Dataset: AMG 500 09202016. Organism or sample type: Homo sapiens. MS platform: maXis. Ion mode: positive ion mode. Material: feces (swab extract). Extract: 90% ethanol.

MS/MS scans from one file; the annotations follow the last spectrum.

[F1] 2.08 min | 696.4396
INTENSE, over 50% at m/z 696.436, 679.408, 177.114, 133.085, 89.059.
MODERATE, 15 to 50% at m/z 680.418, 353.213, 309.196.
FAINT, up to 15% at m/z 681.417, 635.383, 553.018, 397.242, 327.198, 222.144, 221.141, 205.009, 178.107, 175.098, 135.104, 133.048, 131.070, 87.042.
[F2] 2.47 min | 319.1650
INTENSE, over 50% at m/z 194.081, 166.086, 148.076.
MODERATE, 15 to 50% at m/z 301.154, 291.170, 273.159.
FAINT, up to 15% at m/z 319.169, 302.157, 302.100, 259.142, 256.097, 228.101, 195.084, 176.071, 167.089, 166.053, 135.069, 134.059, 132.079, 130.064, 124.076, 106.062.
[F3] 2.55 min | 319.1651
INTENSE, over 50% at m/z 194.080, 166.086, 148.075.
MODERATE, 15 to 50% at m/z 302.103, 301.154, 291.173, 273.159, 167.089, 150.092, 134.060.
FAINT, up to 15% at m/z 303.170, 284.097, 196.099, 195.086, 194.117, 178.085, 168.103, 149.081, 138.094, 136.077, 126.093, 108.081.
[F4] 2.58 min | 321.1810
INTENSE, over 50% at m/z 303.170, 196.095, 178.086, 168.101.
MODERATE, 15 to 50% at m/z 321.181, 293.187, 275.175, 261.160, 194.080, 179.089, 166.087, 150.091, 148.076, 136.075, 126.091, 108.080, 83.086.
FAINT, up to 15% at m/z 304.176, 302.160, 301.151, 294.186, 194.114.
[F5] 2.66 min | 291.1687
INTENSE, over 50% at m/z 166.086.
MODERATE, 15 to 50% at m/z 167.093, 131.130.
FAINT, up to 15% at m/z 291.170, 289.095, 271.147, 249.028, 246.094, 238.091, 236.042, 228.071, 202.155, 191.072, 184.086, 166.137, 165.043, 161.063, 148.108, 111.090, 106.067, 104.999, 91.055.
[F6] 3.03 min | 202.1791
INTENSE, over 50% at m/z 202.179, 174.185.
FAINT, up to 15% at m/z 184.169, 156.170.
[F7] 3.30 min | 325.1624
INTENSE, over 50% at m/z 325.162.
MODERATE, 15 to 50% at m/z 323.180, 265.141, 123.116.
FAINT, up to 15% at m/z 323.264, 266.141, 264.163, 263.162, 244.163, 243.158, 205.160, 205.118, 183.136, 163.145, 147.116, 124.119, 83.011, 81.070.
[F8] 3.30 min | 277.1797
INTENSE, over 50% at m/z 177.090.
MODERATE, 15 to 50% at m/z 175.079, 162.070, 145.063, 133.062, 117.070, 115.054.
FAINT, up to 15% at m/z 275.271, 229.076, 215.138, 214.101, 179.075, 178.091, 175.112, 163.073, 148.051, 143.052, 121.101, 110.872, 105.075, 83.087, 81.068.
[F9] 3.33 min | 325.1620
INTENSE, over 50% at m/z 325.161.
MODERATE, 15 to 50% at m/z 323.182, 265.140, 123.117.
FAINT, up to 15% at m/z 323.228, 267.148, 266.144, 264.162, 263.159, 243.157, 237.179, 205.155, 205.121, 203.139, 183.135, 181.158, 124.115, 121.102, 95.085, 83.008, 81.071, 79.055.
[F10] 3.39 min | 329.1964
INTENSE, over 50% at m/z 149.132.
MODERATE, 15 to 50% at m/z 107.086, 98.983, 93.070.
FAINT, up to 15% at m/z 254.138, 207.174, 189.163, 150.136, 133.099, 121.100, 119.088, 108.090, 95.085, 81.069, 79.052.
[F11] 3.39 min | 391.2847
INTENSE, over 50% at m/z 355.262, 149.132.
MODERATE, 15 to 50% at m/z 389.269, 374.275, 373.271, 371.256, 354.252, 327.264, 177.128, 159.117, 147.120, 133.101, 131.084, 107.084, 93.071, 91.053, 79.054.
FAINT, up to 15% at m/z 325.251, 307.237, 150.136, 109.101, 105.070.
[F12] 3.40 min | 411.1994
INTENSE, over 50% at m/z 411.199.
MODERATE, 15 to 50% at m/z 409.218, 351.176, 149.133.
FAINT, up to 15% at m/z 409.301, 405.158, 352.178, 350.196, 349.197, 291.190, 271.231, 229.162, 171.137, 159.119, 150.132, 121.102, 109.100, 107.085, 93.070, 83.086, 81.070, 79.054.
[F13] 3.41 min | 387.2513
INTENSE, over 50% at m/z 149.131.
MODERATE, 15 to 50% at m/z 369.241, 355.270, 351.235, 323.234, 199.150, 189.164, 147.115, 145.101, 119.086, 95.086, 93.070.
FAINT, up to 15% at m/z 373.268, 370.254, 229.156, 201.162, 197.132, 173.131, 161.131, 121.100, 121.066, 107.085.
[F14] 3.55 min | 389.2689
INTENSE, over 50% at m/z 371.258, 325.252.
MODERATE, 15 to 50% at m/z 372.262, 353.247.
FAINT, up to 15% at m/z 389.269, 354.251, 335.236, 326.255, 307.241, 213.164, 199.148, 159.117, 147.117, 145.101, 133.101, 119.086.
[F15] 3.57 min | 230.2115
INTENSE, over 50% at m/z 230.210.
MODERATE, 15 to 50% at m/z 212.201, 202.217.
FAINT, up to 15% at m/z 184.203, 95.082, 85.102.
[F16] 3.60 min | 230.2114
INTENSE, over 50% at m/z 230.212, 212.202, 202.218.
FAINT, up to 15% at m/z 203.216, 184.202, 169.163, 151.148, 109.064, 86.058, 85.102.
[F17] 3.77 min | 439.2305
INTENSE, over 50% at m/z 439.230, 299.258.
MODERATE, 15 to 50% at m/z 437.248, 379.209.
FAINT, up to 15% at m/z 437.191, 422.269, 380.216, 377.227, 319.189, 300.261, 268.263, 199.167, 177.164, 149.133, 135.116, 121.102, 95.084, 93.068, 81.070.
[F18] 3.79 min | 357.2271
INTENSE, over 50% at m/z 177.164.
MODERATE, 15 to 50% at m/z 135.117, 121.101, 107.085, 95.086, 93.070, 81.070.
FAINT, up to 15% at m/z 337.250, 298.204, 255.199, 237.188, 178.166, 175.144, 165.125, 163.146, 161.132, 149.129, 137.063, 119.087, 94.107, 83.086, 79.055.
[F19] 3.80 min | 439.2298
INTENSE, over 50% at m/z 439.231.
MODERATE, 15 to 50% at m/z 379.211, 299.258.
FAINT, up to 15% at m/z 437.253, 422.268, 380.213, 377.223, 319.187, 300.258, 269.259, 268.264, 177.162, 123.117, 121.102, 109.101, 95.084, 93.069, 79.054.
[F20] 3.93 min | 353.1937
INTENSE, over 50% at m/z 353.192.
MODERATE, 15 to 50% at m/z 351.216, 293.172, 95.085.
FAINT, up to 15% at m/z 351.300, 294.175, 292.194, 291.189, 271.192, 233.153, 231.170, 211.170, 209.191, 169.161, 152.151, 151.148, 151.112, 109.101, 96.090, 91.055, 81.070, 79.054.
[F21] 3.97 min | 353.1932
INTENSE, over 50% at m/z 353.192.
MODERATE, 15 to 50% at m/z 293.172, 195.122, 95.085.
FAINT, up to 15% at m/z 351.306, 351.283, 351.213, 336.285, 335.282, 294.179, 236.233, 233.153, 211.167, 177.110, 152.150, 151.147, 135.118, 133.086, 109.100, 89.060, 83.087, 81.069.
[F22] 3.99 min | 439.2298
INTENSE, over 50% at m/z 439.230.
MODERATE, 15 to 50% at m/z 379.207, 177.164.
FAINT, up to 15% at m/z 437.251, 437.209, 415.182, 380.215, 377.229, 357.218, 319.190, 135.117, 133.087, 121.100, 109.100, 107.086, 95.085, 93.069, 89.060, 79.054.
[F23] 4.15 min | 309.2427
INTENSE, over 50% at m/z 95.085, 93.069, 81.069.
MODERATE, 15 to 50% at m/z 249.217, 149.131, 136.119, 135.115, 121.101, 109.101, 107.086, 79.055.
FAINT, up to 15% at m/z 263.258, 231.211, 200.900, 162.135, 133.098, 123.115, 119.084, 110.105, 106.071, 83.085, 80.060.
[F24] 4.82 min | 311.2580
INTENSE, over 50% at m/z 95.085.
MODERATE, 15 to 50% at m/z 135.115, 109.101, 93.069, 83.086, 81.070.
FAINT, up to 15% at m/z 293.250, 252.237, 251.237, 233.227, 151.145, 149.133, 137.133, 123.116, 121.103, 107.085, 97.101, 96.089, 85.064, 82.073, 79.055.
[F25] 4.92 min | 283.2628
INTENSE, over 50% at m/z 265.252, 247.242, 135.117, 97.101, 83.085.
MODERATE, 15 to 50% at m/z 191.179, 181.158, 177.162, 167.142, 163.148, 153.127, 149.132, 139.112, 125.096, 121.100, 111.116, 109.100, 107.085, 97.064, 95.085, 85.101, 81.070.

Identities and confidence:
F1 (696.4396): Composition C30H66NO16+; not identified further. Likely class: Organooxygen compounds. Confidence 0.99.
Peaks: 89.059: C4H9O2+; 131.070: C6H11O3+; 133.048: C5H9O4+; 133.085: C6H13O3+; 177.114: C11H15NO+•; 178.107: C7H16NO4+; 327.198: C24H25N+•; 353.213: C26H27N+•; 635.383: C28H59O15+ loss of C2H7NO; 679.408: C30H63O16+ loss of NH3; 696.436: precursor
F2 (319.1650): C17H23N2O4+; most likely C17H22N2O4 as [M+H]+. No structure assigned.
Peaks: 124.076: C7H10NO+; 130.064: C9H8N+; 134.059: C8H8NO+; 148.076: C9H10NO+; 166.086: C9H12NO2+; 176.071: C10H10NO2+; 194.081: C10H12NO3+; 228.101: C14H14NO2+ loss of C3H9NO2; 256.097: C15H14NO3+ loss of C2H9NO; 259.142: C15H19N2O2+ loss of C2H4O2; 273.159: C16H21N2O2+ loss of CH2O2; 291.170: C16H23N2O3+ loss of CO; 301.154: C17H21N2O3+ loss of H2O
F3 (319.1651): C17H23N2O4+; most likely C17H22N2O4 as [M+H]+. No structure assigned. Confidence 0.92.
Peaks: 108.081: C7H10N+; 134.060: C8H8NO+; 148.075: C9H10NO+; 166.086: C9H12NO2+; 178.085: C10H12NO2+; 194.080: C10H12NO3+; 194.117: C11H16NO2+; 273.159: C16H21N2O2+ loss of CH2O2; 301.154: C17H21N2O3+ loss of H2O
F4 (321.1810): C17H25N2O4+; most likely C17H24N2O4 as [M+H]+. No structure assigned. Confidence 0.87.
Peaks: 83.086: C6H11+; 108.080: C7H10N+; 126.091: C7H12NO+; 136.075: C8H10NO+; 148.076: C9H10NO+; 150.091: C9H12NO+; 168.101: C9H14NO2+; 178.086: C10H12NO2+; 194.080: C10H12NO3+; 196.095: C10H14NO3+; 261.160: C15H21N2O2+ loss of C2H4O2; 275.175: C16H23N2O2+ loss of CH2O2; 303.170: C17H23N2O3+ loss of H2O; 321.181: precursor
F5 (291.1687): No confident match or formula.
F6 (202.1791): C11H24NO2+; most likely C11H23NO2 as [M+H]+. No structure assigned.
Possible structures for C11H23NO2 [M+H]+ (probability): CCCCCCCCN(C=O)CCO (in silico) (18%); none of these (82%)
Peaks: 174.185: C10H24NO+ loss of CO; 184.169: C11H22NO+ loss of H2O; 202.179: precursor
F7 (325.1624): C15H26NaO6+; most likely C15H26O6 as [M+Na]+. No structure assigned. Confidence 0.98.
Possible structures for C15H26O6 [M+Na]+ (probability): 2,2-bis(acetyloxymethyl)heptyl acetate, CCCCCC(COC(C)=O)(COC(C)=O)COC(C)=O (8%); (3,6-diacetyloxy-2,4-dimethylheptyl) acetate, CC(=O)OCC(C)C(OC(C)=O)C(C)CC(C)OC(C)=O (8%); none of these (84%)
Peaks: 81.070: C6H9+; 123.116: C9H15+; 147.116: C11H15+; 205.118: C11H18NaO2+; 243.158: C13H23O4+ loss of C2H3NaO2; 263.162: C14H24NaO3+ loss of CH2O3; 265.141: C13H22NaO4+ loss of C2H4O2; 325.162: precursor
F8 (277.1797): Composition C17H25O3+; not identified further.
Possible structures for C17H26O4 [M+H-H2O]+ (probability): 6-Gingerol, CCCCCC(O)CC(=O)CCc1ccc(O)c(OC)c1 (56%); none of these (44%)
Peaks: 115.054: C9H7+; 117.070: C9H9+; 121.101: C9H13+; 175.112: C12H15O+; 177.090: C11H13O2+
F9 (325.1620): C15H26NaO6+; most likely C15H26O6 as [M+Na]+. No structure assigned.
Possible structures for C15H26O6 [M+Na]+ (probability): 2,2-bis(acetyloxymethyl)heptyl acetate, CCCCCC(COC(C)=O)(COC(C)=O)COC(C)=O (8%); (3,6-diacetyloxy-2,4-dimethylheptyl) acetate, CC(=O)OCC(C)C(OC(C)=O)C(C)CC(C)OC(C)=O (8%); none of these (84%)
Peaks: 79.055: C6H7+; 95.085: C7H11+; 121.102: C9H13+; 123.117: C9H15+; 181.158: C12H21O+; 183.135: C9H20NaO2+; 203.139: C12H20NaO+; 205.121: C13H17O2+; 205.155: C12H22NaO+; 243.157: C13H23O4+ loss of C2H3NaO2; 263.159: C14H24NaO3+ loss of CH2O3; 265.140: C13H22NaO4+ loss of C2H4O2; 325.161: precursor
F10 (329.1964): C17H29O6+; most likely C17H28O6 as [M+H]+. No structure assigned. Confidence 0.93.
Peaks: 81.069: C6H9+; 93.070: C7H9+; 95.085: C7H11+; 107.086: C8H11+; 121.100: C9H13+; 149.132: C11H17+; 189.163: C14H21+; 207.174: C14H23O+
F11 (391.2847): Composition C24H39O4+; not identified further. Likely class: Steroids and steroid derivatives.
Peaks: 79.054: C6H7+; 91.053: C7H7+; 105.070: C8H9+; 109.101: C8H13+; 131.084: C10H11+; 133.101: C10H13+; 149.132: C11H17+; 159.117: C12H15+; 325.251: C23H33O+ loss of CH6O3; 355.262: C24H35O2+ loss of 2 H2O; 373.271: C24H37O3+ loss of H2O
F12 (411.1994): C19H32NaO8+; most likely C19H32O8 as [M+Na]+. No structure assigned. Likely class: Carboxylic acids and derivatives. Confidence 0.95.
Peaks: 79.054: C6H7+; 81.070: C6H9+; 93.070: C7H9+; 107.085: C8H11+; 109.100: C8H13+; 121.102: C9H13+; 149.133: C11H17+; 171.137: C10H19O2+; 349.197: C18H30NaO5+ loss of CH2O3; 351.176: C17H28NaO6+ loss of C2H4O2; 411.199: precursor
F13 (387.2513): Composition C24H35O4+; not identified further. Confidence 0.99.
Peaks: 93.070: C7H9+; 95.086: C7H11+; 107.085: C8H11+; 119.086: C9H11+; 121.100: C9H13+; 145.101: C11H13+; 149.131: C11H17+; 161.131: C12H17+; 173.131: C13H17+; 189.164: C14H21+; 197.132: C15H17+; 201.162: C15H21+; 323.234: C23H31O+ loss of CH2O2 + H2O; 369.241: C24H33O3+ loss of H2O
F14 (389.2689): Composition C24H37O4+; not identified further. Likely class: Steroids and steroid derivatives.
Peaks: 133.101: C10H13+; 145.101: C11H13+; 147.117: C11H15+; 159.117: C12H15+; 199.148: C15H19+; 213.164: C16H21+; 307.241: C23H31+ loss of CH6O4; 325.252: C23H33O+ loss of CH2O2 + H2O; 335.236: C24H31O+ loss of 3 H2O; 353.247: C24H33O2+ loss of 2 H2O; 371.258: C24H35O3+ loss of H2O; 389.269: precursor
F15 (230.2115): C13H28NO2+; most likely C13H27NO2 as [M+H]+. No structure assigned.
Peaks: 85.102: C6H13+; 202.217: C12H28NO+ loss of CO; 212.201: C13H26NO+ loss of H2O; 230.210: precursor
F16 (230.2114): Unassigned.
F17 (439.2305): C21H36NaO8+; most likely C21H36O8 as [M+Na]+. No structure assigned.
Peaks: 81.070: C6H9+; 135.116: C10H15+; 177.164: C13H21+; 199.167: C12H23O2+; 299.258: C18H35O3+; 319.189: C19H27O4+; 377.227: C20H34NaO5+ loss of CH2O3; 439.230: precursor
F18 (357.2271): C19H33O6+; most likely C19H32O6 as [M+H]+. No structure assigned. Confidence 0.93.
Peaks: 79.055: C6H7+; 81.070: C6H9+; 83.086: C6H11+; 93.070: C7H9+; 95.086: C7H11+; 107.085: C8H11+; 121.101: C9H13+; 135.117: C10H15+; 161.132: C12H17+; 177.164: C13H21+
F19 (439.2298): C21H36NaO8+; most likely C21H36O8 as [M+Na]+. No structure assigned. Confidence 0.97.
Peaks: 79.054: C6H7+; 93.069: C7H9+; 109.101: C8H13+; 121.102: C9H13+; 123.117: C9H15+; 299.258: C18H35O3+; 319.187: C17H28NaO4+; 379.211: C21H31O6+ loss of H5NaO2; 439.231: precursor
F20 (353.1937): C17H30NaO6+; most likely C17H30O6 as [M+Na]+. No structure assigned.
Possible structures for C17H30O6 [M+Na]+ (probability): (3,7-diacetyloxy-2,8-dimethylnonan-5-yl) acetate, CC(=O)OC(CC(OC(C)=O)C(C)C)CC(OC(C)=O)C(C)C (11%); 2,2-bis(acetyloxymethyl)nonyl acetate, CCCCCCCC(COC(C)=O)(COC(C)=O)COC(C)=O (11%); none of these (78%)
Peaks: 79.054: C6H7+; 81.070: C6H9+; 91.055: C7H7+; 95.085: C7H11+; 109.101: C8H13+; 151.112: C10H15O+; 151.148: C11H19+; 231.170: C14H24NaO+; 233.153: C15H21O2+; 293.172: C15H26NaO4+ loss of C2H4O2; 353.192: precursor
F21 (353.1932): C17H30NaO6+; most likely C17H30O6 as [M+Na]+. No structure assigned. Confidence 0.97.
Possible structures for C17H30O6 [M+Na]+ (probability): CCCCCCCCC(OC(C)=O)C(COC(C)=O)OC(C)=O (in silico) (5%); 2,2-bis(acetyloxymethyl)nonyl acetate, CCCCCCCC(COC(C)=O)(COC(C)=O)COC(C)=O (5%); none of these (90%)
Peaks: 81.069: C6H9+; 89.060: C4H9O2+; 95.085: C7H11+; 109.100: C8H13+; 133.086: C6H13O3+; 151.147: C11H19+; 195.122: C8H19O5+; 211.167: C11H24NaO2+; 233.153: C15H21O2+; 293.172: C15H26NaO4+ loss of C2H4O2; 353.192: precursor
F22 (439.2298): C21H36NaO8+; most likely C21H36O8 as [M+Na]+. No structure assigned. Likely class: Carboxylic acids and derivatives.
Peaks: 79.054: C6H7+; 89.060: C4H9O2+; 93.069: C7H9+; 95.085: C7H11+; 107.086: C8H11+; 109.100: C8H13+; 121.100: C9H13+; 135.117: C10H15+; 177.164: C13H21+; 319.190: C19H27O4+; 377.229: C20H34NaO5+ loss of CH2O3; 379.207: C19H32NaO6+ loss of C2H4O2; 439.230: precursor
F23 (309.2427): Composition C19H33O3+; not identified further. Confidence 1.00.
Peaks: 79.055: C6H7+; 81.069: C6H9+; 83.085: C6H11+; 93.069: C7H9+; 95.085: C7H11+; 107.086: C8H11+; 109.101: C8H13+; 119.084: C9H11+; 121.101: C9H13+; 135.115: C10H15+; 231.211: C17H27+ loss of C2H6O3
F24 (311.2580): Composition C19H35O3+; not identified further. Likely class: Fatty Acyls. Confidence 1.00.
Peaks: 79.055: C6H7+; 81.070: C6H9+; 83.086: C6H11+; 85.064: C5H9O+; 93.069: C7H9+; 95.085: C7H11+; 97.101: C7H13+; 107.085: C8H11+; 109.101: C8H13+; 123.116: C9H15+; 137.133: C10H17+; 149.133: C11H17+; 251.237: C17H31O+ loss of C2H4O2
F25 (283.2628): Composition C18H35O2+; not identified further. Possibly formed in the source. Confidence 1.00.
Peaks: 81.070: C6H9+; 83.085: C6H11+; 85.101: C6H13+; 95.085: C7H11+; 97.064: C6H9O+; 97.101: C7H13+; 107.085: C8H11+; 109.100: C8H13+; 111.116: C8H15+; 121.100: C9H13+; 125.096: C8H13O+; 135.117: C10H15+; 139.112: C9H15O+; 149.132: C11H17+; 153.127: C10H17O+; 167.142: C11H19O+; 181.158: C12H21O+; 247.242: C18H31+ loss of 2 H2O; 265.252: C18H33O+ loss of H2O
